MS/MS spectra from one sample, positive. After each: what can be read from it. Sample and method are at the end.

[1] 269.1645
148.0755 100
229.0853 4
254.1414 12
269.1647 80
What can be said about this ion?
[M+H]+ of C17H20N2O: Michler`s ketone, CN(C)c1ccc(C(=O)c2ccc(N(C)C)cc2)cc1. Class: Benzene and substituted derivatives. (p = 0.95). Retention time: 10.6 min.
Possible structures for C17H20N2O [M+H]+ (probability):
  Michler`s ketone, CN(C)c1ccc(C(=O)c2ccc(N(C)C)cc2)cc1: 0.95
  not listed: 0.05
Assigned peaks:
  269.1647: C17H21N2O+ precursor
  254.1414: C16H18N2O+•
  148.0755: C9H10NO+

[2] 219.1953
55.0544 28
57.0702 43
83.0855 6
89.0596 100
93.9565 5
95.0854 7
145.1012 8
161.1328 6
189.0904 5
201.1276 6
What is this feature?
C12H27O3+; most likely C12H26O3 as [M+H]+. No structure assigned. (p = 0.98). Retention time: 10.6 min.
Assigned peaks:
  95.0854: C7H11+
  83.0855: C6H11+
  57.0702: C4H9+
  55.0544: C4H7+

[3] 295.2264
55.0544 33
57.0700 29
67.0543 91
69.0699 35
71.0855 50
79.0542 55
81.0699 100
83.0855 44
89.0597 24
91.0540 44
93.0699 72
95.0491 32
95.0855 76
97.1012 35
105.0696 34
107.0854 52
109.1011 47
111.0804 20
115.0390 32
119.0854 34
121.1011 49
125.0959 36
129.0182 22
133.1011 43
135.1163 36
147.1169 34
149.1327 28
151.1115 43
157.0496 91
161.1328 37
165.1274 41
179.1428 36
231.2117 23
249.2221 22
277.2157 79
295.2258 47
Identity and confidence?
The ion is C18H31O3+. (p = 1.00). Retention time: 10.6 min.
Assigned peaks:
  295.2258: C18H31O3+ precursor
  277.2157: C18H29O2+ loss of H2O
  249.2221: C17H29O+ loss of CH2O2
  231.2117: C17H27+ loss of CH2O2 + H2O
  179.1428: C12H19O+
  165.1274: C11H17O+
  161.1328: C12H17+
  151.1115: C10H15O+
  149.1327: C11H17+
  147.1169: C11H15+
  135.1163: C10H15+
  133.1011: C10H13+
  125.0959: C8H13O+
  121.1011: C9H13+
  119.0854: C9H11+
  115.0390: C5H7O3+
  111.0804: C7H11O+
  109.1011: C8H13+
  107.0854: C8H11+
  105.0696: C8H9+
  97.1012: C7H13+
  95.0855: C7H11+
  95.0491: C6H7O+
  93.0699: C7H9+
  91.0540: C7H7+
  83.0855: C6H11+
  81.0699: C6H9+
  79.0542: C6H7+
  71.0855: C5H11+
  69.0699: C5H9+
  67.0543: C5H7+
  57.0700: C4H9+
  55.0544: C4H7+

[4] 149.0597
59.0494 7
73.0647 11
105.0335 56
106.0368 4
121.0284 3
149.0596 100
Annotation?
The ion is C9H9O2+. (p = 0.98). Retention time: 10.6 min.
Assigned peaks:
  149.0596: C9H9O2+ precursor
  121.0284: C7H5O2+ loss of C2H4
  105.0335: C7H5O+ loss of C2H4O

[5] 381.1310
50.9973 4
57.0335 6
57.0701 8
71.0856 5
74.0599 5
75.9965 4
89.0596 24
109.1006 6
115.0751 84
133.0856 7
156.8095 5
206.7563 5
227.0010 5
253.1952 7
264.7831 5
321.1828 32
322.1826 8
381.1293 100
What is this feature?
The ion is C20H22NaO6+. (p = 0.94). Retention time: 10.6 min.
Assigned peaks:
  381.1293: C20H22NaO6+ precursor
  133.0856: C6H13O3+
  115.0751: C6H11O2+
  109.1006: C8H13+
  89.0596: C4H9O2+
  71.0856: C5H11+
  57.0701: C4H9+
  57.0335: C3H5O+

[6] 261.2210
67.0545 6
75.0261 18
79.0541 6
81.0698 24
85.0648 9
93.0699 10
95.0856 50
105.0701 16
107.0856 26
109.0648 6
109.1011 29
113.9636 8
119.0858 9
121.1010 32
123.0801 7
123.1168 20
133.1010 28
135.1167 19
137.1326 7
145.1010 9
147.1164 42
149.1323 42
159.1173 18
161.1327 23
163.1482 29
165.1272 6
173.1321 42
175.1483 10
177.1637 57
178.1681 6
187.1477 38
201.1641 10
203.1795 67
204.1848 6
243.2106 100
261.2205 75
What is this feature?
The ion is C18H29O+. May be an in-source fragment. (p = 1.00). Retention time: 10.7 min.
Assigned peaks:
  261.2205: C18H29O+ precursor
  243.2106: C18H27+ loss of H2O
  203.1795: C15H23+ loss of C3H6O
  201.1641: C15H21+ loss of C3H8O
  187.1477: C14H19+ loss of C4H10O
  177.1637: C13H21+ loss of C5H8O
  175.1483: C13H19+ loss of C5H10O
  173.1321: C13H17+ loss of C5H12O
  165.1272: C11H17O+ loss of C7H12
  163.1482: C12H19+ loss of C6H10O
  161.1327: C12H17+
  159.1173: C12H15+
  149.1323: C11H17+
  147.1164: C11H15+
  145.1010: C11H13+
  137.1326: C10H17+
  135.1167: C10H15+
  133.1010: C10H13+
  123.1168: C9H15+
  123.0801: C8H11O+
  121.1010: C9H13+
  119.0858: C9H11+
  109.1011: C8H13+
  109.0648: C7H9O+
  107.0856: C8H11+
  105.0701: C8H9+
  95.0856: C7H11+
  93.0699: C7H9+
  85.0648: C5H9O+
  81.0698: C6H9+
  79.0541: C6H7+
  67.0545: C5H7+

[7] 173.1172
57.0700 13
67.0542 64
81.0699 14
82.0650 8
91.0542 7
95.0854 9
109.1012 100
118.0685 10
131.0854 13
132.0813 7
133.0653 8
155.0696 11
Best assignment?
C9H17O3+; most likely C9H16O3 as [M+H]+. No structure assigned. (p = 0.95). Retention time: 10.7 min.
Possible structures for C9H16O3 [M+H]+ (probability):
  FA 9:1+1O, O=CCCCCCCCC(=O)O: 0.05
  8-oxo-nonanoic acid, CC(=O)CCCCCCC(=O)O: 0.05
  not listed: 0.90
Assigned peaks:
  109.1012: C8H13+ loss of CH2O2 + H2O
  95.0854: C7H11+ loss of C2H6O3
  91.0542: C7H7+ loss of C2H10O3
  81.0699: C6H9+ loss of C3H8O3
  67.0542: C5H7+
  57.0700: C4H9+

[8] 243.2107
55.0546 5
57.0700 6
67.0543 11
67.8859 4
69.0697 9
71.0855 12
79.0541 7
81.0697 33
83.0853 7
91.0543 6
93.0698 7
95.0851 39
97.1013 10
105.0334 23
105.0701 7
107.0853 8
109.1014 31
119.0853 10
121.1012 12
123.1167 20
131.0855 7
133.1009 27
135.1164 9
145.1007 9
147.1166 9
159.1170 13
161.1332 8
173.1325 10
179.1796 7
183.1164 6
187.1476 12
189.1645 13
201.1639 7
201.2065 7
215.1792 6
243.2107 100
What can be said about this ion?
The ion is C18H27+. (p = 1.00). Retention time: 10.7 min.
Assigned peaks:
  243.2107: C18H27+ precursor
  215.1792: C16H23+ loss of C2H4
  201.1639: C15H21+ loss of C3H6
  189.1645: C14H21+ loss of C4H6
  187.1476: C14H19+ loss of C4H8
  179.1796: C13H23+ loss of C5H4
  173.1325: C13H17+ loss of C5H10
  161.1332: C12H17+ loss of C6H10
  159.1170: C12H15+ loss of C6H12
  147.1166: C11H15+ loss of C7H12
  145.1007: C11H13+ loss of C7H14
  135.1164: C10H15+
  133.1009: C10H13+
  131.0855: C10H11+
  123.1167: C9H15+
  121.1012: C9H13+
  119.0853: C9H11+
  109.1014: C8H13+
  107.0853: C8H11+
  105.0701: C8H9+
  97.1013: C7H13+
  95.0851: C7H11+
  93.0698: C7H9+
  91.0543: C7H7+
  83.0853: C6H11+
  81.0697: C6H9+
  79.0541: C6H7+
  71.0855: C5H11+
  69.0697: C5H9+
  67.0543: C5H7+
  57.0700: C4H9+
  55.0546: C4H7+

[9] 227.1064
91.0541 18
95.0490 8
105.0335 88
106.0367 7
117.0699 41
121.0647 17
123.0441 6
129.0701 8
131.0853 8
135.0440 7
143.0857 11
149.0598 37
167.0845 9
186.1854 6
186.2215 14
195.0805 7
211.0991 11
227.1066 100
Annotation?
The ion is C15H15O2+. (p = 1.00). Retention time: 10.7 min.
Assigned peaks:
  227.1066: C15H15O2+ precursor
  195.0805: C14H11O+ loss of CH4O
  167.0845: C13H11+ loss of C2H4O2
  149.0598: C9H9O2+ loss of C6H6
  143.0857: C11H11+ loss of C4H4O2
  135.0440: C8H7O2+ loss of C7H8
  131.0853: C10H11+ loss of C5H4O2
  129.0701: C10H9+ loss of C5H6O2
  123.0441: C7H7O2+
  121.0647: C8H9O+
  117.0699: C9H9+
  105.0335: C7H5O+
  95.0490: C6H7O+
  91.0541: C7H7+

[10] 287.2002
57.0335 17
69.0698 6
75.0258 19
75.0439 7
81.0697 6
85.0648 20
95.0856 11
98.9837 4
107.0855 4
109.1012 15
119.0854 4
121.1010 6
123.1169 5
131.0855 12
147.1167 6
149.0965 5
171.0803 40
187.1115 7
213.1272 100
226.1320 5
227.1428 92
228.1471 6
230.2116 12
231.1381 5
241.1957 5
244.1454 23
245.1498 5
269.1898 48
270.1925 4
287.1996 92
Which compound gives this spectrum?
The ion is C19H27O2+. Class: Prenol lipids. (p = 1.00). Retention time: 10.7 min.
Assigned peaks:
  287.1996: C19H27O2+ precursor
  269.1898: C19H25O+ loss of H2O
  244.1454: C16H20O2+•
  241.1957: C18H25+ loss of CH2O2
  231.1381: C15H19O2+ loss of C4H8
  227.1428: C16H19O+ loss of C3H8O
  213.1272: C15H17O+ loss of C4H10O
  187.1115: C13H15O+
  171.0803: C12H11O+
  149.0965: C10H13O+
  147.1167: C11H15+
  131.0855: C10H11+
  123.1169: C9H15+
  121.1010: C9H13+
  119.0854: C9H11+
  109.1012: C8H13+
  107.0855: C8H11+
  95.0856: C7H11+
  85.0648: C5H9O+
  81.0697: C6H9+
  75.0439: C3H7O2+
  69.0698: C5H9+
  57.0335: C3H5O+

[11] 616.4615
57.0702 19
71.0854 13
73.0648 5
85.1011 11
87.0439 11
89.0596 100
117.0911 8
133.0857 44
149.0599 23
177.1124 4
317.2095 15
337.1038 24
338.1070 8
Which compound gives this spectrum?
C30H66NO11+; most likely C30H62O11 as [M+NH4]+. No structure assigned. (p = 0.94). Retention time: 10.7 min.
Possible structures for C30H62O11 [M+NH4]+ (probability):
  CCCCCCCCCCOCCOCCOCCOCCOCCOCCOCCOCCOCCOCCO: 0.46
  not listed: 0.54
Assigned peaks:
  317.2095: C20H29O3+
  177.1124: C8H17O4+
  149.0599: C9H9O2+
  133.0857: C6H13O3+
  117.0911: C6H13O2+
  89.0596: C4H9O2+
  87.0439: C4H7O2+
  85.1011: C6H13+
  73.0648: C4H9O+
  71.0854: C5H11+
  57.0702: C4H9+

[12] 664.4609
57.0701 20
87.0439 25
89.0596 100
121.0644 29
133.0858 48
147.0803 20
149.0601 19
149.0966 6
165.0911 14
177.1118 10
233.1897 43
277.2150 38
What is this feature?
C34H66NO11+; most likely C34H62O11 as [M+NH4]+. No structure assigned. (p = 0.97). Retention time: 10.7 min.
Possible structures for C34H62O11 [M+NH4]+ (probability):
  Oxtoxynol-10, CC(C)(C)CC(C)(C)c1ccc(OCCOCCOCCOCCOCCOCCOCCOCCOCCOCCO)cc1: 0.48
  CCCCCCCCc1ccc(OCCOCCOCCOCCOCCOCCOCCOCCOCCOCCO)cc1: 0.10
  not listed: 0.42
Assigned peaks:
  277.2150: C18H29O2+
  233.1897: C16H25O+
  177.1118: C8H17O4+
  165.0911: C10H13O2+
  149.0966: C10H13O+
  149.0601: C9H9O2+
  147.0803: C10H11O+
  133.0858: C6H13O3+
  121.0644: C8H9O+
  89.0596: C4H9O2+
  87.0439: C4H7O2+
  57.0701: C4H9+

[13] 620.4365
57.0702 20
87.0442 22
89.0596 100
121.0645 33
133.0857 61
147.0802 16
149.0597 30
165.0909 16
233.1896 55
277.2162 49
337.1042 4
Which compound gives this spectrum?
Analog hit: Nonoxynol-9 | CCCCCCCCCc1ccc(OCCOCCOCCOCCOCCOCCOCCOCCOCCO)cc1 | [M+NH4]+ | delta -14.0157 | -CH2. Likely C32H58O10, observed as [M+NH4]+. Most simply one CH2 fewer (demethylated form or lower homolog), position undetermined. The link is tentative. Retention time: 10.8 min.
Assigned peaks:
  277.2162: C18H29O2+
  233.1896: C16H25O+
  165.0909: C10H13O2+
  147.0802: C10H11O+
  133.0857: C6H13O3+
  121.0645: C8H9O+
  89.0596: C4H9O2+
  87.0442: C4H7O2+
  57.0702: C4H9+

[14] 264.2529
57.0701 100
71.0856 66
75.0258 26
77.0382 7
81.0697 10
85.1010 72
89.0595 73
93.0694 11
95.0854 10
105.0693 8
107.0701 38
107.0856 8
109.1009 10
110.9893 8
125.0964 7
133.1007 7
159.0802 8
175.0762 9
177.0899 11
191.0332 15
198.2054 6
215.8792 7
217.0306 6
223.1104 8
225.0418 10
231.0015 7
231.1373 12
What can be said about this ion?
C14H34NO3+; most likely C14H30O3 as [M+NH4]+. No structure assigned. Class: Organooxygen compounds. (p = 0.91). Retention time: 10.8 min.
Possible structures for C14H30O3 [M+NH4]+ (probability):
  2-(2-decoxyethoxy)ethanol, CCCCCCCCCCOCCOCCO: 0.13
  2-[2-(7-methylnonoxy)ethoxy]ethanol, CCC(C)CCCCCCOCCOCCO: 0.10
  2-[2-(8-methylnonoxy)ethoxy]ethanol, CC(C)CCCCCCCOCCOCCO: 0.05
  2-[2-(3-methylnonoxy)ethoxy]ethanol, CCCCCCC(C)CCOCCOCCO: 0.03
  CC(C)CCCC(C)CCOCCOCCO (in silico): 0.03
  not listed: 0.66
Assigned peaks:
  125.0964: C8H13O+
  109.1009: C8H13+
  107.0856: C8H11+
  107.0701: C4H11O3+
  95.0854: C7H11+
  93.0694: C7H9+
  85.1010: C6H13+
  81.0697: C6H9+
  71.0856: C5H11+
  57.0701: C4H9+

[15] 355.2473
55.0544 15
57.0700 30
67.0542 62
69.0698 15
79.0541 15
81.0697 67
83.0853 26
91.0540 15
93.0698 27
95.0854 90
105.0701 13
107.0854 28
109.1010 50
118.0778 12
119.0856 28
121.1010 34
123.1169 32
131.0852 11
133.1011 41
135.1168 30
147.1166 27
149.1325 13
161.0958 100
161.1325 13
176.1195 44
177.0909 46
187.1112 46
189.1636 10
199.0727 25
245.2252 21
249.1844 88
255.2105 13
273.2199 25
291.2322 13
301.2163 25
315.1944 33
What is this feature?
C20H35O5+; most likely C20H34O5 as [M+H]+. No structure assigned. (p = 0.92). Retention time: 10.8 min.
Assigned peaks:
  301.2163: C20H29O2+ loss of 3 H2O
  291.2322: C19H31O2+ loss of CH2O2 + H2O
  273.2199: C19H29O+ loss of CH6O4
  255.2105: C19H27+
  249.1844: C16H25O2+
  245.2252: C18H29+
  189.1636: C14H21+
  187.1112: C13H15O+
  177.0909: C11H13O2+
  176.1195: C12H16O+•
  161.1325: C12H17+
  161.0958: C11H13O+
  149.1325: C11H17+
  147.1166: C11H15+
  135.1168: C10H15+
  133.1011: C10H13+
  131.0852: C10H11+
  123.1169: C9H15+
  121.1010: C9H13+
  119.0856: C9H11+
  118.0778: C9H10+•
  109.1010: C8H13+
  107.0854: C8H11+
  105.0701: C8H9+
  95.0854: C7H11+
  93.0698: C7H9+
  91.0540: C7H7+
  83.0853: C6H11+
  81.0697: C6H9+
  79.0541: C6H7+
  69.0698: C5H9+
  67.0542: C5H7+
  57.0700: C4H9+
  55.0544: C4H7+

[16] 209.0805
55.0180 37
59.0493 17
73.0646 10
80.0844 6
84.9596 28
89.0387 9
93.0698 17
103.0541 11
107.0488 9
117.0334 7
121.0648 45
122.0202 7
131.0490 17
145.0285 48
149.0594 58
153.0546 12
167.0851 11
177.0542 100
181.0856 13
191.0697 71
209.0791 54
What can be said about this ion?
Formula C11H12O4, ion [M+H]+. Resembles Sinapaldehyde (COc1cc(C=CC=O)cc(OC)c1O) but not peak for peak; possibly an isomer. Class: Phenols. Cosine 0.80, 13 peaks. Retention time: 10.8 min.
Assigned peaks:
  209.0791: C11H13O4+ precursor
  191.0697: C11H11O3+ loss of H2O
  177.0542: C10H9O3+ loss of CH4O
  153.0546: C8H9O3+ loss of C3H4O
  149.0594: C9H9O2+ loss of C2H4O2
  145.0285: C9H5O2+ loss of C2H8O2
  131.0490: C9H7O+ loss of C2H6O3
  121.0648: C8H9O+ loss of C3H4O3
  117.0334: C8H5O+ loss of C3H8O3
  107.0488: C7H7O+
  103.0541: C8H7+
  93.0698: C7H9+
  89.0387: C7H5+
  55.0180: C3H3O+

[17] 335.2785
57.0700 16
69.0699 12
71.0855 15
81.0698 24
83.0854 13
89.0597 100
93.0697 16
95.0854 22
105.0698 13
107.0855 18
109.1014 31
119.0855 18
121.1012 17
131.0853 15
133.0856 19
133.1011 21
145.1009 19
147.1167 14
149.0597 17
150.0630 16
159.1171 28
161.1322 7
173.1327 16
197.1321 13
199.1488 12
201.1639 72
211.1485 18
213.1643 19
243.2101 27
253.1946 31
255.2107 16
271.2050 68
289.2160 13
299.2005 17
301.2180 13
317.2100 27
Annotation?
The ion is C18H39O5+. This ion alone may not settle the call. (p = 0.91). Retention time: 10.9 min.
Assigned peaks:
  173.1327: C13H17+
  161.1322: C12H17+
  159.1171: C12H15+
  147.1167: C11H15+
  145.1009: C11H13+
  133.1011: C10H13+
  131.0853: C10H11+
  121.1012: C9H13+
  119.0855: C9H11+
  109.1014: C8H13+
  107.0855: C8H11+
  105.0698: C8H9+
  95.0854: C7H11+
  93.0697: C7H9+
  83.0854: C6H11+
  81.0698: C6H9+
  71.0855: C5H11+
  69.0699: C5H9+
  57.0700: C4H9+

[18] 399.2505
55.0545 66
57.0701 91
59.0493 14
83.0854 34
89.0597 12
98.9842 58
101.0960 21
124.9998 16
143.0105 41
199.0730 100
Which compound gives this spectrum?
Tri(butoxyethyl)phosphate, C18H39O7P, [M+H]+, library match (level 2). SMILES CCCCOCCOP(=O)(OCCOCCCC)OCCOCCCC. Belongs to Organic phosphoric acids and derivatives. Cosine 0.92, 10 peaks. Retention time: 10.9 min.
Assigned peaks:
  199.0730: C6H16O5P+
  143.0105: C2H8O5P+
  124.9998: C2H6O4P+
  101.0960: C6H13O+
  98.9842: H4O4P+
  89.0597: C4H9O2+
  83.0854: C6H11+
  59.0493: C3H7O+
  57.0701: C4H9+
  55.0545: C4H7+

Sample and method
The study covers: Aspergillaceae sp., Meruliaceae sp.
Instrument: Q Exactive Plus
Preparation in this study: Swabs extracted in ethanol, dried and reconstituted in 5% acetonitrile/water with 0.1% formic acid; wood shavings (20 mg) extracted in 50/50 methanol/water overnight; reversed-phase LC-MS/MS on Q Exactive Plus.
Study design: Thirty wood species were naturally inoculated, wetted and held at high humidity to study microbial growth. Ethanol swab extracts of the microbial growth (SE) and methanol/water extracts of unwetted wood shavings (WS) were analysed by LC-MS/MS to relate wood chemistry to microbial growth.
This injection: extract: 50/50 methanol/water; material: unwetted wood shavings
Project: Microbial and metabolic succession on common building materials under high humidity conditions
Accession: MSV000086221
